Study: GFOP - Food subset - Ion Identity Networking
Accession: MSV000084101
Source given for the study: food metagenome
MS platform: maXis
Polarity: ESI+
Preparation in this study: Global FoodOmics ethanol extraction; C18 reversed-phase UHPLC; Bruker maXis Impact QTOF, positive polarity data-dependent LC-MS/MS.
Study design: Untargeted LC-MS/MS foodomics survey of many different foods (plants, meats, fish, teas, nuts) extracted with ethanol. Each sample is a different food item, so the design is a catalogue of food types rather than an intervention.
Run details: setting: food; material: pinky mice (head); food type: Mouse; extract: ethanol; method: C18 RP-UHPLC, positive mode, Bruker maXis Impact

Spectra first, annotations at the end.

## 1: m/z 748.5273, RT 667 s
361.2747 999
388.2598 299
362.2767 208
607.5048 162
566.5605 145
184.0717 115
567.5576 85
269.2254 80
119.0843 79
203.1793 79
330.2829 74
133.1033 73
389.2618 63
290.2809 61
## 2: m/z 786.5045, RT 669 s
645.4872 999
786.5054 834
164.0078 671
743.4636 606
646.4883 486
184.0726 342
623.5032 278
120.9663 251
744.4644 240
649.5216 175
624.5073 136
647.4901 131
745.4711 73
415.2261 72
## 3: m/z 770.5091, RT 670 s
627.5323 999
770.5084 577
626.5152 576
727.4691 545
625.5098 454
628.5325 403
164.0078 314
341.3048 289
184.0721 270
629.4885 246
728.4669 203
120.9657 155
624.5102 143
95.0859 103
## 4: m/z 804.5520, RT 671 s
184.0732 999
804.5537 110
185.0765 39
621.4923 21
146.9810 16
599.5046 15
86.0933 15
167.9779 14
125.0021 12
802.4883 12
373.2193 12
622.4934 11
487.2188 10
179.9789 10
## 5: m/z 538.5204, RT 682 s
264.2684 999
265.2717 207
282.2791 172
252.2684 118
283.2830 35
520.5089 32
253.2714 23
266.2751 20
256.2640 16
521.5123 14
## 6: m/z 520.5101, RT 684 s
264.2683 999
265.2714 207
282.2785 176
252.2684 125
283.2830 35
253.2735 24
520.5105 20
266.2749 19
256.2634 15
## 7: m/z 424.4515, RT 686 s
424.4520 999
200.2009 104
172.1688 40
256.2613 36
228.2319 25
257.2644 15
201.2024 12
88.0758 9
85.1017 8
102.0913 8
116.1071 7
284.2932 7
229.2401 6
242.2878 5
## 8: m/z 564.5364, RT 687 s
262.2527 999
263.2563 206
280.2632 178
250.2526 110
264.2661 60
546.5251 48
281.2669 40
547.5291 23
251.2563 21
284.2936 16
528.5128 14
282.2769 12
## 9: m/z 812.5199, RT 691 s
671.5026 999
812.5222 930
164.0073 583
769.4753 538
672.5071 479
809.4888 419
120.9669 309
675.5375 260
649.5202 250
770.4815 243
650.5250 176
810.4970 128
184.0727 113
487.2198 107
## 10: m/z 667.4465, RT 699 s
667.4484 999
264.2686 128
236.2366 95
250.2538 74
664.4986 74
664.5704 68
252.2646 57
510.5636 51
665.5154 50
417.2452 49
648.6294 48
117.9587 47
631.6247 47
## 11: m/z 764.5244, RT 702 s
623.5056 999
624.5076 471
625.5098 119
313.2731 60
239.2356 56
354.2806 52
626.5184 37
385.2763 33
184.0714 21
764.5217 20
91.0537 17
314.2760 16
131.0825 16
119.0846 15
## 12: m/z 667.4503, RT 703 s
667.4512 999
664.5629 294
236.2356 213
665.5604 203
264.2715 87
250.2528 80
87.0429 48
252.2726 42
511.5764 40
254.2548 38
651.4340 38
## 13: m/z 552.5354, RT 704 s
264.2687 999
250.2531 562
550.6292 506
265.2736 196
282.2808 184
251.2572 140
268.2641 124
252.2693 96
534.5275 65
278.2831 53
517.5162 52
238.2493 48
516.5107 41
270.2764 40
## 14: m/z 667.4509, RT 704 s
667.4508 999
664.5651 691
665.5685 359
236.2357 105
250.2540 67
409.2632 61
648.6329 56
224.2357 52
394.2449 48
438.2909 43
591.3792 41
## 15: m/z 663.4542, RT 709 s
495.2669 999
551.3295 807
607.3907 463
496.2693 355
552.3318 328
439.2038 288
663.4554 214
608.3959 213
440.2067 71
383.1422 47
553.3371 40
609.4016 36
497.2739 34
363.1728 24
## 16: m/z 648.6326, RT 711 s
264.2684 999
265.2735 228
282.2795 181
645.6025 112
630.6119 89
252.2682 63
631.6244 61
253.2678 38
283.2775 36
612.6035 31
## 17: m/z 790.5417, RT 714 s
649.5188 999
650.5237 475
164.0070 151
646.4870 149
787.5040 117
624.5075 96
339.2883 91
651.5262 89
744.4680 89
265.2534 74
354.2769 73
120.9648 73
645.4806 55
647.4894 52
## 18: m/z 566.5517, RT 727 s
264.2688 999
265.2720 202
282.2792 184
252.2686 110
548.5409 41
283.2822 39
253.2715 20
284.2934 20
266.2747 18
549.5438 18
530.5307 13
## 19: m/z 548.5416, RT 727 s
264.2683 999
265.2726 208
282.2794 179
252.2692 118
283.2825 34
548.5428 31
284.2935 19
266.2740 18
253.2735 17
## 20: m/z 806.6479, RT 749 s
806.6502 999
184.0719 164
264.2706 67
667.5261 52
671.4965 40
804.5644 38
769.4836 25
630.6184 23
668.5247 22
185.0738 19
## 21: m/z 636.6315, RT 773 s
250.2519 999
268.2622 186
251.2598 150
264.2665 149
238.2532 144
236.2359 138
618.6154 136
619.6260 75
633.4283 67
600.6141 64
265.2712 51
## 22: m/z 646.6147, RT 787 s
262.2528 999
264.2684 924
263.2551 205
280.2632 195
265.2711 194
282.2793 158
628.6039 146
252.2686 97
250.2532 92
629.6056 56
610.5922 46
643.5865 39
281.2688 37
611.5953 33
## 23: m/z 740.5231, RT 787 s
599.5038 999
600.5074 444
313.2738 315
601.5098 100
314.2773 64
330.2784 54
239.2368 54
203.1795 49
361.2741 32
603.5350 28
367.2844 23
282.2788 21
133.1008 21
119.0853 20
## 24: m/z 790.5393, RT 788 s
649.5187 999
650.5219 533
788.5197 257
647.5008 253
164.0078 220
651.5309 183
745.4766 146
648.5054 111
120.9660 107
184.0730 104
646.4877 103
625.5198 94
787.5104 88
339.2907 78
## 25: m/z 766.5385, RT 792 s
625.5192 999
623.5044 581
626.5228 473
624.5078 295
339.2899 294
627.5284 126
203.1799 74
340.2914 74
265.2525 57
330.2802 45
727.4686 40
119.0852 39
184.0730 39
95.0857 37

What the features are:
1 (748.5273): The ion is C43H75NO7P+. Class: Glycerophospholipids.
Annotated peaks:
- 388.2598 C20H39NO4P+
- 361.2747 C23H37O3+
- 269.2254 C20H29+
- 203.1793 C15H23+
2 (786.5045): The ion is C43H74NNaO8P+. Class: Glycerophospholipids. Estimated probability 0.98.
Annotated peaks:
- 786.5054 precursor
- 743.4636 C41H69NaO8P+ (loss of C2H5N)
- 623.5032 C41H67O4+
- 415.2261 C28H31O3+
- 164.0078 C2H8NNaO4P+
3 (770.5091): The ion is C43H74NNaO7P+. Class: Glycerophospholipids. Another ion of the same compound would help confirm this. Estimated probability 0.93.
Annotated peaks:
- 770.5084 precursor
- 727.4691 C41H69NaO7P+ (loss of C2H5N)
- 629.4885 C41H66NaO3+
- 341.3048 C21H41O3+
- 164.0078 C2H8NNaO4P+
- 95.0859 C7H11+
4 (804.5520): Level 3: PC 38:7 | C46H78NO8P | [M+H]+.
5 (538.5204): Head-group and chain ions give ceramide: Cer 18:1;O2/16:0, C34H67NO3, [M+H]+.
Annotated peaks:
- 282.2791 C18H36NO+
- 264.2684 C18H34N+
- 252.2684 C17H34N+
6 (520.5101): Fragments are those of a ceramide. Mass fits Cer 18:1;O2/16:0, C34H67NO3, as [M+H-H2O]+.
Annotated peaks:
- 520.5105 precursor
- 282.2785 C18H36NO+
- 264.2683 C18H34N+
- 252.2684 C17H34N+
7 (424.4515): Ion C28H58NO+, likely [M+H]+ of C28H57NO; structure open. Class: Fatty Acyls.
Annotated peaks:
- 424.4520 precursor
- 284.2932 C18H38NO+
- 228.2319 C14H30NO+
- 200.2009 C12H26NO+
- 172.1688 C10H22NO+
- 116.1071 C6H14NO+
- 102.0913 C5H12NO+
- 88.0758 C4H10NO+
- 85.1017 C6H13+
Structure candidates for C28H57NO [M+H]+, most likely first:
- N-hexadecyldodecanamide, CCCCCCCCCCCCCCCCNC(=O)CCCCCCCCCCC: 46%
- N-dodecylhexadecanamide, CCCCCCCCCCCCCCCC(=O)NCCCCCCCCCCCC: 14%
- N-octadecyldecanamide, CCCCCCCCCCCCCCCCCCNC(=O)CCCCCCCCC: 7%
- N-octylicosanamide, CCCCCCCCCCCCCCCCCCCC(=O)NCCCCCCCC: 4%
- N-tetradecyltetradecanamide, CCCCCCCCCCCCCCNC(=O)CCCCCCCCCCCCC: 3%
- other: 26%
8 (564.5364): Ion C36H70NO3+, likely [M+H]+ of C36H69NO3; structure open.
Annotated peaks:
- 546.5251 C36H68NO2+ (loss of H2O)
- 280.2632 C18H34NO+
- 262.2527 C18H32N+
- 250.2526 C17H32N+
9 (812.5199): The ion is C45H76NNaO8P+. Class: Glycerophospholipids.
Annotated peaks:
- 812.5222 precursor
- 769.4753 C43H71NaO8P+ (loss of C2H5N)
- 649.5202 C43H69O4+
- 487.2198 C25H37NaO6P+
- 164.0073 C2H8NNaO4P+
10 (667.4465): Not annotated.
11 (764.5244): Level 3: PE 38:6 | C43H74NO8P | [M+H]+.
Annotated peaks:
- 764.5217 precursor
- 623.5056 C37H70NO4P+•
- 313.2731 C19H37O3+
- 239.2356 C16H31O+
12 (667.4503): Unknown.
13 (552.5354): [M+H]+ of Cer 35:1;O2, C35H69NO3 (rule-based lipid annotation).
Annotated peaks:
- 278.2831 C19H36N+
- 268.2641 C17H34NO+
- 264.2687 C18H34N+
- 252.2693 C17H34N+
- 250.2531 C17H32N+
14 (667.4509): Unassigned.
15 (663.4542): Level 2: Tris(2,4-di-tert-butylphenyl)phosphate | C42H63O4P | [M+H]+ | CC(C)(C)c1cc(C(C)(C)C)ccc1OP(=O)(Oc1ccc(C(C)(C)C)cc1C(C)(C)C)Oc1ccc(C(C)(C)C)cc1C(C)(C)C.
Annotated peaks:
- 663.4554 precursor
- 607.3907 C38H56O4P+ (loss of C4H8)
- 551.3295 C34H48O4P+
- 495.2669 C30H40O4P+
- 439.2038 C26H32O4P+
16 (648.6326): [M+H]+ of Cer 18:1;O2/24:1, C42H81NO3 (rule-based lipid annotation).
Annotated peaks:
- 282.2795 C18H36NO+
- 264.2684 C18H34N+
- 252.2682 C17H34N+
17 (790.5417): PE 40:7, C45H76NO8P, [M+H]+; phosphatidylethanolamine by its class-specific fragments.
Annotated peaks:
- 649.5188 C43H69O4+
- 354.2769 C17H41NO4P+
- 339.2883 C21H39O3+
- 265.2534 C18H33O+
18 (566.5517): Level 3: Cer 18:1;O2/18:0 | C36H71NO3 | [M+H]+.
Annotated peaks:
- 548.5409 C36H70NO2+ (loss of H2O)
- 282.2792 C18H36NO+
- 264.2688 C18H34N+
- 252.2686 C17H34N+
19 (548.5416): Level 3: Cer 18:1;O2/18:0 | C36H71NO3 | [M+H-H2O]+.
Annotated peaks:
- 548.5428 precursor
- 282.2794 C18H36NO+
- 264.2683 C18H34N+
- 252.2692 C17H34N+
20 (806.6479): Unassigned.
21 (636.6315): Ion C41H82NO3+, likely [M+H]+ of C41H81NO3; structure open. Class: Sphingolipids. Estimated probability 0.99.
Annotated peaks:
- 618.6154 C41H80NO2+ (loss of H2O)
- 268.2622 C17H34NO+
- 250.2519 C17H32N+
- 238.2532 C16H32N+
- 236.2359 C16H30N+
22 (646.6147): ceramide; Cer 42:3;O2; C42H79NO3; [M+H]+. Only the total of carbons and double bonds is known.
Annotated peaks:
- 628.6039 C42H78NO2+ (loss of H2O)
- 610.5922 C42H76NO+ (loss of 2 H2O)
- 282.2793 C18H36NO+
- 280.2632 C18H34NO+
- 264.2684 C18H34N+
- 262.2528 C18H32N+
- 252.2686 C17H34N+
- 250.2532 C17H32N+
23 (740.5231): Level 3: PE 36:4 | C41H74NO8P | [M+H]+.
Annotated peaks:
- 599.5038 C39H67O4+
- 330.2784 C22H36NO+
- 313.2738 C19H37O3+
- 239.2368 C16H31O+
- 203.1795 C15H23+
24 (790.5393): The ion is C45H77NO8P+. Class: Glycerophospholipids.
Annotated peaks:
- 745.4766 C43H70O8P+ (loss of C2H7N)
- 651.5309 C43H71O4+
- 649.5187 C43H69O4+
- 625.5198 C41H69O4+
25 (766.5385): [M+H]+ of PE 38:5, C43H76NO8P (rule-based lipid annotation).
Annotated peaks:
- 625.5192 C41H69O4+
- 623.5044 C41H67O4+
- 339.2899 C21H39O3+
- 330.2802 C22H36NO+
- 265.2525 C18H33O+
- 203.1799 C15H23+
